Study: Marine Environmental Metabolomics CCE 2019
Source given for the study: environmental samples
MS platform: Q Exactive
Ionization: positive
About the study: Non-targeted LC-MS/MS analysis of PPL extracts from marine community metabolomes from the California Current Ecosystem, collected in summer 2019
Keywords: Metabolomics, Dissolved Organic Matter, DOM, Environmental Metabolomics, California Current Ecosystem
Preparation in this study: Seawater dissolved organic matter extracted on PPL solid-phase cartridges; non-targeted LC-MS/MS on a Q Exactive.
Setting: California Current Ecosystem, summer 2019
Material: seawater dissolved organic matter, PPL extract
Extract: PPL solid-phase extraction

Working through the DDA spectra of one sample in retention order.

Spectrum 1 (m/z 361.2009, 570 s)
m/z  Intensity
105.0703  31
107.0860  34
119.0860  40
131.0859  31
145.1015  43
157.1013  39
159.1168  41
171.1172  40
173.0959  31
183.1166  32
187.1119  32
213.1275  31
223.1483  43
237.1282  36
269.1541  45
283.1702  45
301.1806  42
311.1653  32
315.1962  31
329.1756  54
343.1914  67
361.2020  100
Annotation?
The ion is C21H29O5+. (p = 1.00).
Assigned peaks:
105.0703 C8H9+
107.0860 C8H11+
119.0860 C9H11+
131.0859 C10H11+
159.1168 C12H15+
171.1172 C13H15+
183.1166 C14H15+
187.1119 C13H15O+
213.1275 C15H17O+
223.1483 C17H19+
269.1541 C18H21O2+ (C3H8O3 lost)
283.1702 C19H23O2+ (C2H6O3 lost)
301.1806 C19H25O3+ (C2H4O2 lost)
311.1653 C20H23O3+ (CH6O2 lost)
315.1962 C20H27O3+ (CH2O2 lost)
329.1756 C20H25O4+ (CH4O lost)
343.1914 C21H27O4+ (H2O lost)
361.2020 C21H29O5+ (precursor)

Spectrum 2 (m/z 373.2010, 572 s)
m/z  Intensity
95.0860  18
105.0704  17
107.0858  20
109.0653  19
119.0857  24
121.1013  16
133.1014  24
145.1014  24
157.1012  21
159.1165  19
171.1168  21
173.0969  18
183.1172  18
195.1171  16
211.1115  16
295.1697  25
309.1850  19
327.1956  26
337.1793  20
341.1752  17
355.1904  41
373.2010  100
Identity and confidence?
The ion is C22H29O5+. (p = 1.00).
Assigned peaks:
95.0860 C7H11+
105.0704 C8H9+
107.0858 C8H11+
109.0653 C7H9O+
119.0857 C9H11+
121.1013 C9H13+
133.1014 C10H13+
159.1165 C12H15+
171.1168 C13H15+
183.1172 C14H15+
195.1171 C15H15+
211.1115 C15H15O+
295.1697 C20H23O2+ (C2H6O3 lost)
309.1850 C21H25O2+ (CH2O2 + H2O lost)
327.1956 C21H27O3+ (CH2O2 lost)
341.1752 C21H25O4+ (CH4O lost)
355.1904 C22H27O4+ (H2O lost)
373.2010 C22H29O5+ (precursor)

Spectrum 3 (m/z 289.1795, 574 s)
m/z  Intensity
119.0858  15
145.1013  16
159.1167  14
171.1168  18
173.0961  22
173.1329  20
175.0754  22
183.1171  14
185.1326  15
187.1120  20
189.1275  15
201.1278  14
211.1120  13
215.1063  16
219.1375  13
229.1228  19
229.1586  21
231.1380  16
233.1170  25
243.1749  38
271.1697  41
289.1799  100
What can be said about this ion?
The ion is C18H25O3+. (p = 0.97).
Assigned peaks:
119.0858 C9H11+
159.1167 C12H15+
171.1168 C13H15+
173.1329 C13H17+
175.0754 C11H11O2+
183.1171 C14H15+
185.1326 C14H17+
187.1120 C13H15O+
189.1275 C13H17O+
201.1278 C14H17O+ (C4H8O2 lost)
211.1120 C15H15O+ (C3H10O2 lost)
229.1228 C15H17O2+ (C3H8O lost)
229.1586 C16H21O+ (C2H4O2 lost)
231.1380 C15H19O2+ (C3H6O lost)
243.1749 C17H23O+ (CH2O2 lost)
271.1697 C18H23O2+ (H2O lost)
289.1799 C18H25O3+ (precursor)
Structure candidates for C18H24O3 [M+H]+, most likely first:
CC(=O)C=CC=C(C)C=CC1=C(C)C(=O)C(O)CC1(C)C, p=0.07
Hynapene B, CC1=C(C=CC=CC(=O)O)C2C(C)CC(C)CC2CC1=O, p=0.03
CC(C=CC1(O)C(C)=C(C2CC2)C(=O)CC1(C)C)=CC=O, p=0.03
other, p=0.87

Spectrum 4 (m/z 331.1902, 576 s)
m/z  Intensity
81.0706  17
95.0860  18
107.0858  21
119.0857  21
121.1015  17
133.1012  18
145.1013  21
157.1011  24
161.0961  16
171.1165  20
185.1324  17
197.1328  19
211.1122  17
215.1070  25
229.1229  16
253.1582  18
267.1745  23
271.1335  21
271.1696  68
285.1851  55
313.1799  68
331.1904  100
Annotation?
The ion is C20H27O4+. (p = 1.00).
Assigned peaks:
81.0706 C6H9+
95.0860 C7H11+
107.0858 C8H11+
119.0857 C9H11+
121.1015 C9H13+
133.1012 C10H13+
161.0961 C11H13O+
171.1165 C13H15+
185.1324 C14H17+
197.1328 C15H17+
211.1122 C15H15O+
215.1070 C14H15O2+
229.1229 C15H17O2+
267.1745 C19H23O+ (CH2O2 + H2O lost)
271.1335 C17H19O3+ (C3H8O lost)
271.1696 C18H23O2+ (C2H4O2 lost)
285.1851 C19H25O2+ (CH2O2 lost)
313.1799 C20H25O3+ (H2O lost)
331.1904 C20H27O4+ (precursor)

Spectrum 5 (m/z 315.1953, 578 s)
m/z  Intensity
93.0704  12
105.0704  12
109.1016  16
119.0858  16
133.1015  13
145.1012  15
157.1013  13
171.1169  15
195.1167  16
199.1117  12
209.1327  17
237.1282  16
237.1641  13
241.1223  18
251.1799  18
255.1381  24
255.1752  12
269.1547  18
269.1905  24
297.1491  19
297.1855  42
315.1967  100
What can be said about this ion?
The ion is C20H27O3+. (p = 1.00).
Assigned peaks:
93.0704 C7H9+
105.0704 C8H9+
109.1016 C8H13+
119.0858 C9H11+
133.1015 C10H13+
171.1169 C13H15+
195.1167 C15H15+
199.1117 C14H15O+
209.1327 C16H17+
237.1282 C17H17O+ (C3H10O2 lost)
237.1641 C18H21+ (C2H6O3 lost)
241.1223 C16H17O2+ (C4H10O lost)
251.1799 C19H23+ (CH2O2 + H2O lost)
255.1381 C17H19O2+ (C3H8O lost)
255.1752 C18H23O+ (C2H4O2 lost)
269.1547 C18H21O2+ (C2H6O lost)
269.1905 C19H25O+ (CH2O2 lost)
297.1855 C20H25O2+ (H2O lost)
315.1967 C20H27O3+ (precursor)

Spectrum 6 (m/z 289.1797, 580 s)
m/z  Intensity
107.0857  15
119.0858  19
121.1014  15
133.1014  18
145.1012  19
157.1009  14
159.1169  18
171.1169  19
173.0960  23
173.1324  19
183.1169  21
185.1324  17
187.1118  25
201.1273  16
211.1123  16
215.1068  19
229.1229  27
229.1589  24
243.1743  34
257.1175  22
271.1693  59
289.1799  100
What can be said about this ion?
The ion is C18H25O3+. (p = 1.00).
Assigned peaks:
107.0857 C8H11+
119.0858 C9H11+
121.1014 C9H13+
133.1014 C10H13+
159.1169 C12H15+
171.1169 C13H15+
173.1324 C13H17+
183.1169 C14H15+
185.1324 C14H17+
187.1118 C13H15O+
201.1273 C14H17O+ (C4H8O2 lost)
211.1123 C15H15O+ (C3H10O2 lost)
215.1068 C14H15O2+ (C4H10O lost)
229.1229 C15H17O2+ (C3H8O lost)
229.1589 C16H21O+ (C2H4O2 lost)
243.1743 C17H23O+ (CH2O2 lost)
271.1693 C18H23O2+ (H2O lost)
289.1799 C18H25O3+ (precursor)

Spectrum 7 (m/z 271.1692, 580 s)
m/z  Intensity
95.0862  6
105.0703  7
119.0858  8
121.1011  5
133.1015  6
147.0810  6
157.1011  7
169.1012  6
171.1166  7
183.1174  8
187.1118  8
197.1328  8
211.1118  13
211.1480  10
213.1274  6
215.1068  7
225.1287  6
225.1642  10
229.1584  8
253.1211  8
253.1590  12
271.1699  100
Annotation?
The ion is C18H23O2+. (p = 1.00).
Assigned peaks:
95.0862 C7H11+
105.0703 C8H9+
119.0858 C9H11+
121.1011 C9H13+
133.1015 C10H13+
147.0810 C10H11O+
169.1012 C13H13+
171.1166 C13H15+
183.1174 C14H15+ (C4H8O2 lost)
187.1118 C13H15O+ (C5H8O lost)
197.1328 C15H17+ (C3H6O2 lost)
211.1118 C15H15O+ (C3H8O lost)
211.1480 C16H19+ (C2H4O2 lost)
213.1274 C15H17O+ (C3H6O lost)
215.1068 C14H15O2+ (C4H8 lost)
225.1287 C16H17O+ (C2H6O lost)
225.1642 C17H21+ (CH2O2 lost)
253.1590 C18H21O+ (H2O lost)
271.1699 C18H23O2+ (precursor)

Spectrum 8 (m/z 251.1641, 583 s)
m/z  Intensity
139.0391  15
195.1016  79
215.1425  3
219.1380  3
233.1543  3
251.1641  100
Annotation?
The ion is C15H23O3+. Likely class: Benzene and substituted derivatives. (p = 1.00).
Assigned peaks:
139.0391 C7H7O3+
195.1016 C11H15O3+ (C4H8 lost)
251.1641 C15H23O3+ (precursor)

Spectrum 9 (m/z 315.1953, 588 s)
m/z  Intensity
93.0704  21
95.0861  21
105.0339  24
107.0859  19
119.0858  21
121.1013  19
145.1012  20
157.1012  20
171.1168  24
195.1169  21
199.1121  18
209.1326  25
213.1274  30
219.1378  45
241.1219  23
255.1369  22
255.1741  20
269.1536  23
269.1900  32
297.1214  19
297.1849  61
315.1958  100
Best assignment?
The ion is C20H27O3+. (p = 1.00).
Assigned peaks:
93.0704 C7H9+
95.0861 C7H11+
105.0339 C7H5O+
107.0859 C8H11+
119.0858 C9H11+
121.1013 C9H13+
171.1168 C13H15+
195.1169 C15H15+
199.1121 C14H15O+
209.1326 C16H17+
213.1274 C15H17O+
219.1378 C14H19O2+ (C6H8O lost)
255.1741 C18H23O+ (C2H4O2 lost)
269.1536 C18H21O2+ (C2H6O lost)
269.1900 C19H25O+ (CH2O2 lost)
297.1849 C20H25O2+ (H2O lost)
315.1958 C20H27O3+ (precursor)

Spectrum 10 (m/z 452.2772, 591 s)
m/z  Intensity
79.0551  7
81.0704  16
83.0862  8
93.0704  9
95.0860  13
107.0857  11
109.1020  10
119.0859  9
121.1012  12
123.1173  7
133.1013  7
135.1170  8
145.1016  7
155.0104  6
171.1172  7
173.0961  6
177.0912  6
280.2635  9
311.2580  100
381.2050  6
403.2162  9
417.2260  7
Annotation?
Level 3: LPE 16:1 | C21H42NO7P | [M+H]+. Double-bond position and branching are not determined.
Assigned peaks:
79.0551 C6H7+
81.0704 C6H9+
83.0862 C6H11+
93.0704 C7H9+
95.0860 C7H11+
107.0857 C8H11+
109.1020 C8H13+
119.0859 C9H11+
121.1012 C9H13+
123.1173 C9H15+
133.1013 C10H13+
135.1170 C10H15+
155.0104 C3H8O5P+
171.1172 C13H15+
177.0912 C11H13O2+
280.2635 C18H34NO+
311.2580 C19H35O3+
381.2050 C17H34O7P+ (C4H9N lost)

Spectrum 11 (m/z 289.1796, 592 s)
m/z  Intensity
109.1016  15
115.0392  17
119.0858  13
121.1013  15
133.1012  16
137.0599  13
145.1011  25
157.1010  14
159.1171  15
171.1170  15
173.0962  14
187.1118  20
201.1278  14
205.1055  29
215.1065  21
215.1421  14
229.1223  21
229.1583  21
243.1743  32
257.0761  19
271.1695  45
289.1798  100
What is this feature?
The ion is C18H25O3+. (p = 0.98).
Assigned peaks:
109.1016 C8H13+
115.0392 C5H7O3+
119.0858 C9H11+
121.1013 C9H13+
133.1012 C10H13+
137.0599 C8H9O2+
159.1171 C12H15+
171.1170 C13H15+
187.1118 C13H15O+
201.1278 C14H17O+ (C4H8O2 lost)
215.1065 C14H15O2+ (C4H10O lost)
229.1223 C15H17O2+ (C3H8O lost)
243.1743 C17H23O+ (CH2O2 lost)
271.1695 C18H23O2+ (H2O lost)
289.1798 C18H25O3+ (precursor)

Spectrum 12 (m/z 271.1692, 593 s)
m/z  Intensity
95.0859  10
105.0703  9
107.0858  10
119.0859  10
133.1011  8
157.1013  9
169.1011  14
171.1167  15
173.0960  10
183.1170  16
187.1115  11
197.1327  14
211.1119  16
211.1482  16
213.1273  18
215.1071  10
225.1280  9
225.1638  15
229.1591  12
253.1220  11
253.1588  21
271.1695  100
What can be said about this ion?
The ion is C18H23O2+. (p = 1.00).
Assigned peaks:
95.0859 C7H11+
105.0703 C8H9+
107.0858 C8H11+
119.0859 C9H11+
133.1011 C10H13+
169.1011 C13H13+
171.1167 C13H15+
183.1170 C14H15+ (C4H8O2 lost)
187.1115 C13H15O+ (C5H8O lost)
197.1327 C15H17+ (C3H6O2 lost)
211.1119 C15H15O+ (C3H8O lost)
211.1482 C16H19+ (C2H4O2 lost)
213.1273 C15H17O+ (C3H6O lost)
215.1071 C14H15O2+ (C4H8 lost)
225.1280 C16H17O+ (C2H6O lost)
225.1638 C17H21+ (CH2O2 lost)
229.1591 C16H21O+ (C2H2O lost)
253.1588 C18H21O+ (H2O lost)
271.1695 C18H23O2+ (precursor)
